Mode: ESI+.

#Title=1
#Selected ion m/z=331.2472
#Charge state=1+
57.070;7 = C4H9+
67.055;9 = C5H7+
69.070;20 = C5H9+
71.086;9 = C5H11+
81.070;20 = C6H9+
85.028;100 = C4H5O2+
85.101;21 = C6H13+
91.929;8
93.070;8 = C7H9+
95.086;38 = C7H11+
97.101;16 = C7H13+
99.080;17 = C6H11O+
113.096;31 = C7H13O+
121.101;41 = C9H13+
139.111;33 = C9H15O+ loss of C9H20O4
147.117;16 = C11H15+ loss of C7H20O5
165.127;17 = C11H17O+ loss of C7H18O4
203.127;17 = C10H19O4+ loss of C8H16O
271.190;16 = C15H27O4+ loss of C3H8O
277.216;50 = C18H29O2+ loss of 3 H2O
295.226;81 = C18H31O3+ loss of 2 H2O
296.230;7
END
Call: Likely formula C18H34O5 ([M+H]+, ion C18H35O5+). Confidence 0.93. Elutes at 369 s.

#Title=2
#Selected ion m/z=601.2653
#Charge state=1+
91.928;2
243.113;5 = C14H15N2O2+
255.114;1
271.144;4 = C16H19N2O2+
272.298;1
285.123;13 = C16H17N2O3+
288.100;1
299.138;100 = C17H19N2O3+
300.142;13
301.119;2
301.154;4 = C17H21N2O3+
303.132;11 = C16H19N2O4+
END
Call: Composition C33H37N4O7+; not identified further. Confidence 0.95. Elutes at 378 s.

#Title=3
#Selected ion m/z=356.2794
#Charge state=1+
55.055;1
60.081;12 = C3H10N+
69.070;3
83.086;3
85.028;100 = C4H5O2+
86.032;2
90.976;1
95.085;1
97.101;4 = C7H13+
111.117;2
121.101;1
144.102;2
177.163;2
195.174;1
297.205;8 = C17H29O4+ loss of C3H9N
356.280;49 = precursor
END
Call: Lipid: CAR 13:1 (C20H37NO4, [M+H]+). Double-bond position and branching are not determined. Elutes at 384 s.

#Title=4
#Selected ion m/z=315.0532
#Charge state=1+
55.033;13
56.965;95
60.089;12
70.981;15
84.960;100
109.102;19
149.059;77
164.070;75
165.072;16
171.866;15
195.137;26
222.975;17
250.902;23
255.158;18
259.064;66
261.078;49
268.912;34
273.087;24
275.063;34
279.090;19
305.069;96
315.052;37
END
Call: Unassigned. Elutes at 380 s.

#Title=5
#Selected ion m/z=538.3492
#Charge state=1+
54.942;1
60.081;3
86.096;18 = C5H12N+
87.966;2
104.107;95 = C5H14NO+
125.000;4 = C2H6O4P+
184.073;100 = C5H15NO4P+
520.340;9 = C26H51NO7P+ loss of H2O
538.346;20 = precursor
END
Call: Lipid LPC 18:1;O (C26H52NO8P, [M+H]+); chains and positions are not fixed. Confidence 0.91. Elutes at 382 s.

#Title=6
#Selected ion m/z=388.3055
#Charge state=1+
60.081;8 = C3H10N+
69.070;1
85.028;100 = C4H5O2+
95.085;2
103.039;2
107.086;2
109.101;2
121.065;2
123.081;2
135.116;1
144.102;2
145.050;10 = C6H9O4+
227.143;2
245.153;2
311.222;2
333.220;2
351.232;2
352.238;4
353.230;2
369.242;10
370.246;5
388.306;74 = precursor
END
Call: CAR 14:0;O, C21H41NO5, [M+H]+; acylcarnitine by its class-specific fragments. The places of the oxygens and of any double bond are not determined. Elutes at 384 s.

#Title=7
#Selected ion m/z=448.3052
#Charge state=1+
91.925;6
121.100;5 = C9H13+
145.101;34 = C11H13+
147.117;5 = C11H15+
149.132;15 = C11H17+
159.117;11 = C12H15+
161.133;6 = C12H17+
199.147;11 = C15H19+
201.163;10 = C15H21+
213.164;9 = C16H21+
215.179;6 = C16H23+
227.144;5 = C16H19O+
245.154;5 = C16H21O2+
309.257;100 = C23H33+ loss of C3H9NO5
310.261;13
319.242;10 = C24H31+ loss of C2H11NO5
337.252;27 = C24H33O+ loss of C2H9NO4
355.263;57 = C24H35O2+ loss of C2H7NO3
356.266;6
373.273;20 = C24H37O3+ loss of C2H5NO2
430.295;16 = C26H40NO4+ loss of H2O
448.305;33 = precursor
END
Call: Composition C26H42NO5+; not identified further. Confidence 1.00. Elutes at 379 s.

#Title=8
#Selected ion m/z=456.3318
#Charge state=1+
60.081;20 = C3H10N+
67.055;5 = C5H7+
81.070;7 = C6H9+
83.086;4 = C6H11+
85.028;76 = C4H5O2+
93.070;5 = C7H9+
95.086;5 = C7H11+
107.086;7 = C8H11+
119.085;2
121.101;18 = C9H13+
133.101;5 = C10H13+
135.117;12 = C10H15+
144.102;6 = C7H14NO2+
149.132;4 = C11H17+
151.112;2
161.132;4 = C12H17+
165.128;4 = C11H17O+
259.205;4
277.215;17 = C18H29O2+ loss of C7H17NO4
361.237;4 = C22H33O4+ loss of C3H13NO2
379.248;7 = C22H35O5+ loss of C3H11NO
456.332;100 = precursor
END
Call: Lipid: CAR 18:2;O2 (C25H45NO6, [M+H]+). Elutes at 381 s.

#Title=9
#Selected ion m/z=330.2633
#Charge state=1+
57.070;2
60.081;9 = C3H10N+
71.086;4
85.028;100 = C4H5O2+
85.101;5 = C6H13+
86.032;2
144.102;2
237.909;2
271.190;12 = C15H27O4+ loss of C3H9N
330.263;42 = precursor
END
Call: acylcarnitine; CAR 11:0; C18H35NO4; [M+H]+. The spectrum gives chain length, not branching or attachment site. Elutes at 362 s.

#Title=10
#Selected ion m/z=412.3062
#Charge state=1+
60.081;13 = C3H10N+
67.055;5 = C5H7+
69.070;6 = C5H9+
81.070;4 = C6H9+
85.028;100 = C4H5O2+
91.926;4
93.070;4
95.085;4
109.101;3
121.101;3
144.102;5 = C7H14NO2+
145.050;5 = C6H9O4+
297.797;3
375.285;4
412.306;89 = precursor
END
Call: Fragments are those of a acylcarnitine. Mass fits CAR 16:2;O, C23H41NO5, as [M+H]+. Elutes at 382 s.

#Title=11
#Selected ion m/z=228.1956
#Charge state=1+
55.055;16 = C4H7+ loss of C9H19NO2
67.054;29 = C5H7+ loss of C8H19NO2
69.070;18 = C5H9+ loss of C8H17NO2
81.070;40 = C6H9+ loss of C7H17NO2
83.086;40 = C6H11+ loss of C7H15NO2
93.070;11 = C7H9+ loss of C6H17NO2
95.085;100 = C7H11+ loss of C6H15NO2
97.065;8 = C6H9O+ loss of C7H17NO
97.101;27 = C7H13+ loss of C6H13NO2
109.101;56 = C8H13+ loss of C5H13NO2
111.080;8 = C7H11O+ loss of C6H15NO
119.086;16 = C9H11+ loss of C4H15NO2
128.950;8
133.101;18 = C10H13+ loss of C3H13NO2
147.117;10 = C11H15+ loss of C2H11NO2
151.148;10 = C11H19+ loss of C2H7NO2
163.940;20
175.148;53 = C13H19+ loss of 2 H2O + NH3
181.951;17
193.159;23 = C13H21O+ loss of H2O + NH3
211.169;8 = C13H23O2+ loss of NH3
228.196;9 = precursor
END
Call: Composition C13H26NO2+; not identified further. Likely class: Fatty Acyls. Confidence 1.00. Elutes at 371 s.

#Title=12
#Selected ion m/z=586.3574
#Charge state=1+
81.070;3
135.117;6 = C10H15+
141.018;10 = C6H5O4+
147.117;3
149.132;2
161.132;7 = C12H17+
167.085;3
175.148;3
181.122;2
189.164;3
201.164;3
203.179;3
215.180;5 = C16H23+
229.195;3
243.210;3
247.170;2
261.184;2
275.201;3
339.270;8
355.262;2
357.279;100 = C24H37O2+
358.282;14
END
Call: Likely formula C30H48O10 ([M+NH4]+, ion C30H52NO10+). Confidence 0.98. Elutes at 385 s.
Possible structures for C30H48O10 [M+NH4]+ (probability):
  CC(CCC(=O)O)C1CCC2C3C(O)CC4CC(OC5OC(C(=O)O)C(O)C(O)C5O)CCC4(C)C3CCC12C: 14%
  chenodeoxycholoyl-24-O-(beta-glucuronate), CC(CCC(=O)OC1OC(C(=O)O)C(O)C(O)C1O)C1CCC2C3C(O)CC4CC(O)CCC4(C)C3CCC12C: 11%
  hyodeoxycholate 6-O-(beta-glucuronate), CC(CCC(=O)O)C1CCC2C3CC(OC4OC(C(=O)O)C(O)C(O)C4O)C4CC(O)CCC4(C)C3CCC12C: 6%
  deoxycholic acid 3-glucuronide, CC(CCC(=O)O)C1CCC2C3CCC4CC(OC5OC(C(=O)O)C(O)C(O)C5O)CCC4(C)C3CC(O)C12C: 5%
  none of these: 64%

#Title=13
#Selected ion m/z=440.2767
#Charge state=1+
60.081;5 = C3H10N+
61.012;3
81.888;3
85.029;4 = C4H5O2+
86.097;19 = C5H12N+
100.126;3
104.107;96 = C5H14NO+
127.049;3
184.073;100 = C5H15NO4P+
204.933;3
422.267;5 = C20H41NO6P+ loss of H2O
422.324;4
440.279;12 = precursor
END
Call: LPC 12:0, C20H42NO7P, [M+H]+; lysophosphatidylcholine by its class-specific fragments. Elutes at 382 s.

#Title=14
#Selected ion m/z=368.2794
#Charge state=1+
55.055;2
60.081;15 = C3H10N+
67.055;3
69.070;3
81.070;5 = C6H9+
83.086;2
85.028;100 = C4H5O2+
86.032;2
95.085;3
97.101;2
107.086;2
109.101;3
119.086;2
123.117;3
133.101;3
144.102;4
157.050;2
163.148;1
167.086;3
189.164;6 = C14H21+ loss of C7H17NO4
207.175;2
368.280;48 = precursor
END
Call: Level 3: CAR 14:2 | C21H37NO4 | [M+H]+. The chain is known only by its carbons and double bonds. Elutes at 385 s.

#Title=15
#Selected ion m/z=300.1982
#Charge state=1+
67.054;14 = C5H7+
69.070;14 = C5H9+
79.054;24 = C6H7+
81.070;33 = C6H9+
83.049;7 = C5H7O+
93.070;50 = C7H9+
95.085;21 = C7H11+
107.085;33 = C8H11+ loss of C8H19NO2S
109.101;12 = C8H13+ loss of C8H17NO2S
121.065;11 = C8H9O+ loss of C8H21NOS
121.101;29 = C9H13+ loss of C7H17NO2S
123.117;12 = C9H15+ loss of C7H15NO2S
125.059;10 = C7H9O2+ loss of C9H21NS
135.080;12 = C9H11O+ loss of C7H19NOS
139.075;15 = C8H11O2+ loss of C8H19NS
153.091;10 = C9H13O2+ loss of C7H17NS
161.132;15 = C12H17+ loss of C4H13NO2S
163.148;100 = C12H19+ loss of C4H11NO2S
187.148;17 = C14H19+ loss of C2H11NO2S
205.159;13 = C14H21O+ loss of C2H9NOS
223.170;9 = C14H23O2+ loss of C2H7NS
283.172;35 = C16H27O2S+ loss of NH3
END
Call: Composition C16H30NO2S+; not identified further. Confidence 0.93. Elutes at 360 s.

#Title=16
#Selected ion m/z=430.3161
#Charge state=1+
60.081;9 = C3H10N+
85.028;95 = C4H5O2+
95.085;8 = C7H11+
130.002;5
144.102;7 = C7H14NO2+
223.206;7 = C15H27O+
237.112;18
287.221;24 = C16H31O4+ loss of C7H13NO2
322.726;5
329.298;5
430.316;100 = precursor
END
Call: Fragments are those of a acylcarnitine. Mass fits CAR 16:1;O2, C23H43NO6, as [M+H]+. Elutes at 369 s.

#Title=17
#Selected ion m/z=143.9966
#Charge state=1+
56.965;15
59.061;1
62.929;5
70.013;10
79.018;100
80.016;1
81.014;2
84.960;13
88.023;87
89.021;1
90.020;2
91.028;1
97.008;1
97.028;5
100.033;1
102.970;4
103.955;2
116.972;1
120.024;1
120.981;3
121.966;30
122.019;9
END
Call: Not annotated. Elutes at 376 s.

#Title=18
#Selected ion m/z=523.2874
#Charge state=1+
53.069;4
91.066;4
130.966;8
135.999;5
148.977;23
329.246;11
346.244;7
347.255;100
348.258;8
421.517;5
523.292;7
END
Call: No confident match or formula. Elutes at 363 s.

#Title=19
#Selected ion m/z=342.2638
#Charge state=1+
60.081;11 = C3H10N+
83.086;1
85.028;100 = C4H5O2+
86.032;1
97.101;2
121.101;1
144.102;3
163.148;3
181.159;3
283.191;6 = C16H27O4+ loss of C3H9N
342.264;39 = precursor
END
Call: Level 3: CAR 12:1 | C19H35NO4 | [M+H]+. Elutes at 366 s.

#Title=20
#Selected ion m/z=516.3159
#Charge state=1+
67.055;31 = C5H7+
81.070;77 = C6H9+
93.070;80 = C7H9+
95.086;90 = C7H11+
105.070;32 = C8H9+
107.085;100 = C8H11+
109.101;55 = C8H13+
119.086;52 = C9H11+
121.101;72 = C9H13+
123.117;30 = C9H15+
133.101;35 = C10H13+
135.116;58 = C10H15+
145.101;43 = C11H13+
147.117;49 = C11H15+
149.133;50 = C11H17+
159.117;38 = C12H15+
161.132;38 = C12H17+
173.132;38 = C13H17+
175.148;29 = C13H19+
199.148;28 = C15H19+
213.164;30 = C16H21+
269.226;50 = C20H29+
END
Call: Likely formula C26H42O9 ([M+NH4]+, ion C26H46NO9+). Confidence 0.99. Elutes at 364 s.

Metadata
Sample origin: Homo sapiens
Instrument: Q Exactive
Material: serum (NIST SRM 1950)
Method: Luna 1.6 um C18 Polar
Dose: dilution factor 1
Extract: 80% ethanol
Data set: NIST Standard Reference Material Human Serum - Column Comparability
